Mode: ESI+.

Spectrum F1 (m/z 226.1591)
83.049  4, 134.096  35 C9H12N+ (C7H8 lost), 135.099  3, 137.097  2, 148.112  3,
149.120  11 C10H15N+•, 165.091  2, 170.096  100 C12H12N+ (C4H8 lost), 171.099  9, 179.106  4,
183.101  3, 189.163  3, 202.151  3, 205.905  3, 205.991  11,
207.101  8, 207.137  7, 207.174  8, 211.135  6, 226.158  69 precursor
Annotation?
Ion formula C16H20N+; adduct and structure open. Observed at 1575 s.

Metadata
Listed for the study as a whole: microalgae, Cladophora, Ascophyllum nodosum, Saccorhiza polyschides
Acquired on: LTQ Orbitrap
Study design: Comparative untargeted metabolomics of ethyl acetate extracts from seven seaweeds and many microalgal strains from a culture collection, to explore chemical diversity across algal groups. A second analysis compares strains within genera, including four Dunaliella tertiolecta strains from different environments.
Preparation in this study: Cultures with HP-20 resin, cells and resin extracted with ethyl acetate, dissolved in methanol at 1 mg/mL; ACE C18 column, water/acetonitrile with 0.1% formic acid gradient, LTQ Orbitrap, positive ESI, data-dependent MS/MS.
Run details: material: microalgal culture extract; strain: CCAP 931-7; extract: ethyl acetate
Project: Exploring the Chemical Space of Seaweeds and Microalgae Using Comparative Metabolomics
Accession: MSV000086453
